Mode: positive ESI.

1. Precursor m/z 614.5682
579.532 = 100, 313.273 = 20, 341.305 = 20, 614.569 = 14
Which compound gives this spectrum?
DG 16:0_18:0, C37H72O5, [M+NH4]+; diacylglycerol by its class-specific fragments. RT 509 s.
Peak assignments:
  313.273 = C19H37O3+
  341.305 = C21H41O3+
  579.532 = C37H71O4+
  614.569 = C37H76NO5+ (precursor)

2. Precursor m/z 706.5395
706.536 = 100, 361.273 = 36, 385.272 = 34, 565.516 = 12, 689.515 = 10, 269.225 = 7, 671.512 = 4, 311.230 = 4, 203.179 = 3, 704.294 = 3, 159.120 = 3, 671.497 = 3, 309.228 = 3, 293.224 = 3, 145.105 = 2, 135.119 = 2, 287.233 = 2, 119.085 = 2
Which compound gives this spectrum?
Precursor ion composition C38H77NO8P+; no structure assigned. RT 425 s.
Peak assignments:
  119.085 = C9H11+
  203.179 = C15H23+
  293.224 = C15H34O3P+
  361.273 = C23H37O3+
  689.515 = C38H74O8P+
  706.536 = C38H77NO8P+ (precursor)

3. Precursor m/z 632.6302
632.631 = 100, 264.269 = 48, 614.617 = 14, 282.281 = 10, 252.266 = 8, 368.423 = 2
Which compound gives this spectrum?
Best ion formula, uncertain: C42H82NO2+. Another ion of the same compound would help confirm this. Estimated probability 0.63. RT 539 s.
Peak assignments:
  264.269 = C18H34N+
  282.281 = C18H36NO+
  632.631 = C42H82NO2+ (precursor)

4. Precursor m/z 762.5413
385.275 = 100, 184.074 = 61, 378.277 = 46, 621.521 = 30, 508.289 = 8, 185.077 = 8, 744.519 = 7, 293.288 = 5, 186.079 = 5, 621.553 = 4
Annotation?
The ion is C44H77NO7P+. Likely class: Glycerophospholipids. Estimated probability 1.00. RT 414 s.
Peak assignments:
  184.074 = C5H15NO4P+
  378.277 = C19H41NO4P+
  385.275 = C25H37O3+

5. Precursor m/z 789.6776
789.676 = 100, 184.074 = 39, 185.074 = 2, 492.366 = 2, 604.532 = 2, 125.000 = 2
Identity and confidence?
[M+H]+ of SM 40:0;O2, C45H93N2O6P (rule-based lipid annotation). RT 475 s.
Peak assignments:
  125.000 = C2H6O4P+
  184.074 = C5H15NO4P+
  789.676 = C45H94N2O6P+ (precursor)

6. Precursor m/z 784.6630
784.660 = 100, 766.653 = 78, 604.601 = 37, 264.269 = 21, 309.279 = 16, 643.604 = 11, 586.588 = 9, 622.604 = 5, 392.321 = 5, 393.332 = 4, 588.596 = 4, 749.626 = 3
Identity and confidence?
Ion C46H90NO8+; neutral C46H89NO8, RDBE 3; structure open. RT 481 s.
Peak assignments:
  264.269 = C18H34N+
  309.279 = C20H37O2+
  604.601 = C40H78NO2+
  643.604 = C43H79O3+
  749.626 = C46H85O7+
  766.653 = C46H88NO7+
  784.660 = C46H90NO8+ (precursor)

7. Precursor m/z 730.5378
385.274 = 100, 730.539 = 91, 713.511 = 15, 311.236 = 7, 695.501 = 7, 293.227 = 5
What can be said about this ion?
diacylglycerol; DG 22:6_22:6; C47H68O5; [M+NH4]+. RT 419 s.
Peak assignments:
  293.227 = C22H29+
  311.236 = C22H31O+
  385.274 = C25H37O3+
  695.501 = C47H67O4+
  713.511 = C47H69O5+
  730.539 = C47H72NO5+ (precursor)

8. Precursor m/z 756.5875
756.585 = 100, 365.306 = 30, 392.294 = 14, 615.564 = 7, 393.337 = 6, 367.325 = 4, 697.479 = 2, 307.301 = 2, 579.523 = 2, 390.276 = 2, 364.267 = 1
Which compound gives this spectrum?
C43H82NO7P, [M+H]+: PE O-38:3 or an isomer (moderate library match). RT 468 s.
Peak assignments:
  307.301 = C21H39O+
  365.306 = C23H41O3+
  367.325 = C26H41N+•
  390.276 = C20H41NO4P+
  756.585 = C43H83NO7P+ (precursor)

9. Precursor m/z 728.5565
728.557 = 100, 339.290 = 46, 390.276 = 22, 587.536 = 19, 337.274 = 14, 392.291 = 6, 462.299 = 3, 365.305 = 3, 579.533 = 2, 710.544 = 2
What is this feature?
Likely formula C41H78NO7P ([M+H]+, ion C41H79NO7P+). Likely class: Glycerophospholipids. Estimated probability 0.99. RT 437 s.
Peak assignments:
  337.274 = C21H37O3+
  339.290 = C21H39O3+
  365.305 = C23H41O3+
  390.276 = C20H41NO4P+
  392.291 = C20H43NO4P+
  462.299 = C23H45NO6P+
  579.533 = C37H71O4+
  728.557 = C41H79NO7P+ (precursor)

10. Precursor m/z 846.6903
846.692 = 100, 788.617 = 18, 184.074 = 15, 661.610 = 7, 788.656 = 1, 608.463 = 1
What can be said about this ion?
Fragments are those of a phosphatidylcholine. Mass fits PC 40:0, C48H96NO8P, as [M+H]+. RT 519 s.
Peak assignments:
  184.074 = C5H15NO4P+
  608.463 = C32H67NO7P+
  661.610 = C43H81O4+
  788.617 = C44H87NO8P+
  788.656 = C45H91NO7P+
  846.692 = C48H97NO8P+ (precursor)

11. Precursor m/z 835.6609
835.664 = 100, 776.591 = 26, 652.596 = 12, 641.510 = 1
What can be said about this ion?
Lipid SM 42:2;O2 (C47H93N2O6P, [M+Na]+); chains and positions are not fixed. Estimated probability 0.95. RT 464 s.
Peak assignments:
  776.591 = C44H84NNaO6P+
  835.664 = C47H93N2NaO6P+ (precursor)

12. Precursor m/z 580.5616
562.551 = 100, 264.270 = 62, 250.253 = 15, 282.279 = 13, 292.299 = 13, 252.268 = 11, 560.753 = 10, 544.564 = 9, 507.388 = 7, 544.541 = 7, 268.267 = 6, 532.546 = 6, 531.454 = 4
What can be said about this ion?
Head-group and chain ions give ceramide: Cer 18:1;O2/19:0, C37H73NO3, [M+H]+. RT 468 s.
Peak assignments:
  250.253 = C17H32N+
  252.268 = C17H34N+
  264.270 = C18H34N+
  282.279 = C18H36NO+
  292.299 = C20H38N+
  532.546 = C36H70NO+

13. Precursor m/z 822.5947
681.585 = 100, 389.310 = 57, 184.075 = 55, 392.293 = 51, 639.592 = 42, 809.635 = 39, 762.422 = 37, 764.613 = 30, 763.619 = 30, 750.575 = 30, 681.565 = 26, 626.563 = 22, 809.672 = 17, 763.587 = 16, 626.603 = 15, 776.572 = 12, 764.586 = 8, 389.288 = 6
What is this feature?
The ion is best explained as C47H85NO8P+. RT 459 s.
Peak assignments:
  184.075 = C12H10NO+
  389.310 = C28H39N+•
  639.592 = C40H79O5+
  681.585 = C45H77O4+
  763.587 = C45H82NO6P+•
  776.572 = C46H81O7P+•

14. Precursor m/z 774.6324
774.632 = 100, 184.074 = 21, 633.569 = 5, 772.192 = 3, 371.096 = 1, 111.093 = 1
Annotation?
ether phosphatidylcholine; PC O-36:1; C44H88NO7P; [M+H]+. RT 459 s.
Peak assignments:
  184.074 = C5H15NO4P+
  774.632 = C44H89NO7P+ (precursor)

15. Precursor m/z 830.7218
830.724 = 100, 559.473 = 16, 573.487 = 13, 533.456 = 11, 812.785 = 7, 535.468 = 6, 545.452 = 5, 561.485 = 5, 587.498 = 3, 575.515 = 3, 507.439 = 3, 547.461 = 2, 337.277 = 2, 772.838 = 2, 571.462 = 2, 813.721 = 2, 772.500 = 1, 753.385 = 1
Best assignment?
[M+NH4]+ of TG 49:4, C52H92O6 (rule-based lipid annotation). RT 596 s.
Peak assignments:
  337.277 = C24H35N+•
  507.439 = C32H59O4+
  533.456 = C34H61O4+
  547.461 = C34H61NO4+•
  559.473 = C36H63O4+
  561.485 = C36H65O4+
  571.462 = C36H61NO4+•
  573.487 = C37H65O4+
  830.724 = C52H96NO6+ (precursor)

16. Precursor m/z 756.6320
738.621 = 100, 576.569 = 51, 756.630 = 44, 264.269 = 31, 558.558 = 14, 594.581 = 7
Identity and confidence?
[M+H]+ of HexCer 18:1;O2/20:0, C44H85NO8 (rule-based lipid annotation). RT 445 s.
Peak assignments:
  264.269 = C18H34N+
  558.558 = C38H72NO+
  594.581 = C38H76NO3+
  738.621 = C44H84NO7+
  756.630 = C44H86NO8+ (precursor)

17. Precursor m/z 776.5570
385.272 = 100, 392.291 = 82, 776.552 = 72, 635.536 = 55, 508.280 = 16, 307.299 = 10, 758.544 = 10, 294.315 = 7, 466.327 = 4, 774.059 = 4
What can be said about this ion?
C45H78NO7P, [M+H]+: PE O-40:7 or an isomer (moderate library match). RT 430 s.
Peak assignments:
  294.315 = C20H40N+
  307.299 = C21H39O+
  392.291 = C20H43NO4P+
  466.327 = C23H49NO6P+
  508.280 = C27H43NO6P+
  776.552 = C45H79NO7P+ (precursor)

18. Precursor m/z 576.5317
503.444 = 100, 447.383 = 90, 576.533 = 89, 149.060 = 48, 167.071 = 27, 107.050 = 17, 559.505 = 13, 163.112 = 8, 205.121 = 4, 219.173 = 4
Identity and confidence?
The ion is C37H70NO3+. Estimated probability 0.99. RT 529 s.
Peak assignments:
  107.050 = C7H7O+
  149.060 = C9H9O2+
  163.112 = C11H15O+
  167.071 = C9H11O3+
  447.383 = C29H51O3+
  503.444 = C33H59O3+
  576.533 = C37H70NO3+ (precursor)

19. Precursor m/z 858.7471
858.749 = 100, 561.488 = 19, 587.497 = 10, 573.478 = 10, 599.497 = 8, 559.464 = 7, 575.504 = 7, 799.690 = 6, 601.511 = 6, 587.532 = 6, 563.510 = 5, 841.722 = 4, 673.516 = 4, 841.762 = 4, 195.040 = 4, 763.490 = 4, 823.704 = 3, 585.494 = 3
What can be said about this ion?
Level 4: C54H100NO6+. RT 610 s.
Peak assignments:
  561.488 = C36H65O4+
  573.478 = C36H63NO4+•
  575.504 = C37H67O4+
  858.749 = C54H100NO6+ (precursor)

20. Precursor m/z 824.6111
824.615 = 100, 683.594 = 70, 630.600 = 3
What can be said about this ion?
[M+H]+ of PE 42:4, C47H86NO8P (rule-based lipid annotation). RT 469 s.
Peak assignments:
  683.594 = C45H79O4+
  824.615 = C47H87NO8P+ (precursor)

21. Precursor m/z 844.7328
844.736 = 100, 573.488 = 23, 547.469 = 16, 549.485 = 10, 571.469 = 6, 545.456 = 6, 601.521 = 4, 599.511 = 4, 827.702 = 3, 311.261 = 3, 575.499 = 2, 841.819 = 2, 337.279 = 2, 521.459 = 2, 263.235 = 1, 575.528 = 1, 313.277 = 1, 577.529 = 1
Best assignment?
Level 3: TG 50:4 | C53H94O6 | [M+NH4]+. Only the total of carbons and double bonds is known. RT 605 s.
Peak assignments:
  311.261 = C22H33N+•
  521.459 = C33H61O4+
  545.456 = C35H61O4+
  549.485 = C35H65O4+
  573.488 = C37H65O4+
  601.521 = C39H69O4+
  844.736 = C53H98NO6+ (precursor)

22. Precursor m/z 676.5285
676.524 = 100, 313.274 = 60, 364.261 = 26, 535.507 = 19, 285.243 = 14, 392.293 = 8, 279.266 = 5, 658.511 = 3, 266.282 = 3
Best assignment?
[M+H]+ of C37H74NO7P. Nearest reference: PE O-32:1; the fit is partial. RT 424 s.
Peak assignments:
  285.243 = C17H33O3+
  313.274 = C19H37O3+
  364.261 = C18H39NO4P+
  392.293 = C20H43NO4P+
  676.524 = C37H75NO7P+ (precursor)

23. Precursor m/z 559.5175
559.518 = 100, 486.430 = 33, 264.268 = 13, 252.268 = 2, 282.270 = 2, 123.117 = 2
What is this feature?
Level 4: C36H66N2O2 | [M+H]+. RT 429 s.
Peak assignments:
  123.117 = C9H15+
  252.268 = C17H34N+
  264.268 = C18H34N+
  486.430 = C32H56NO2+
  559.518 = C36H67N2O2+ (precursor)

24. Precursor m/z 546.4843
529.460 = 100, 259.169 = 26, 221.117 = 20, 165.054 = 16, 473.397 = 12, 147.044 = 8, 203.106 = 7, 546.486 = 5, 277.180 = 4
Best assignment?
The ion is C35H64NO3+. Estimated probability 1.00. RT 508 s.
Peak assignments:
  147.044 = C9H7O2+
  165.054 = C9H9O3+
  203.106 = C13H15O2+
  221.117 = C13H17O3+
  259.169 = C17H23O2+
  277.180 = C17H25O3+
  473.397 = C31H53O3+
  529.460 = C35H61O3+
  546.486 = C35H64NO3+ (precursor)

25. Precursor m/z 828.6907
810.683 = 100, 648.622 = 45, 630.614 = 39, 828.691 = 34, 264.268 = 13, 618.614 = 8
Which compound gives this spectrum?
Likely formula C48H93NO9 ([M+H]+, ion C48H94NO9+). Likely class: Sphingolipids. Estimated probability 1.00. RT 499 s.
Peak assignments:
  264.268 = C18H34N+
  648.622 = C46H80O+•
  810.683 = C48H92NO8+
  828.691 = C48H94NO9+ (precursor)

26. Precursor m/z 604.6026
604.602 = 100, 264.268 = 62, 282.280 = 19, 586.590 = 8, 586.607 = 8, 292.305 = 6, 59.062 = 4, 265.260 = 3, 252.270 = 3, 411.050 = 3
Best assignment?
The ion is C40H78NO2+. Likely class: Sphingolipids. Estimated probability 1.00. RT 513 s.
Peak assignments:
  264.268 = C18H34N+
  282.280 = C18H36NO+
  586.590 = C40H76NO+
  604.602 = C40H78NO2+ (precursor)

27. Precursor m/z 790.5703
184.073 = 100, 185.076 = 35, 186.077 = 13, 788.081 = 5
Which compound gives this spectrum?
Lipid: PC O-38:7 (C46H80NO7P, [M+H]+). Only the total of carbons and double bonds is known. RT 436 s.
Peak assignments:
  184.073 = C5H15NO4P+

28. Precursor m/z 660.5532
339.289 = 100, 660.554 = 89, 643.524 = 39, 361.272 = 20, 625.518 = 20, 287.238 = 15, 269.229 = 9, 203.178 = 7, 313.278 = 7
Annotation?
Fragments are those of a diacylglycerol. Mass fits DG 18:1_20:4, C41H70O5, as [M+NH4]+. RT 463 s.
Peak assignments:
  287.238 = C20H31O+
  339.289 = C21H39O3+
  625.518 = C41H69O4+
  660.554 = C41H74NO5+ (precursor)

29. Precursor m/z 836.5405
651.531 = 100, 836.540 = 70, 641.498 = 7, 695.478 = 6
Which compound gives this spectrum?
PS 40:6, C46H78NO10P, [M+H]+; phosphatidylserine by its class-specific fragments. RT 456 s.
Peak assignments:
  695.478 = C43H68O5P+
  836.540 = C46H79NO10P+ (precursor)

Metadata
Source: Mus musculus
Sample metadata: genotype: db/db diabetic; health: diabetic; method: positive ion mode; material: Retina
Study: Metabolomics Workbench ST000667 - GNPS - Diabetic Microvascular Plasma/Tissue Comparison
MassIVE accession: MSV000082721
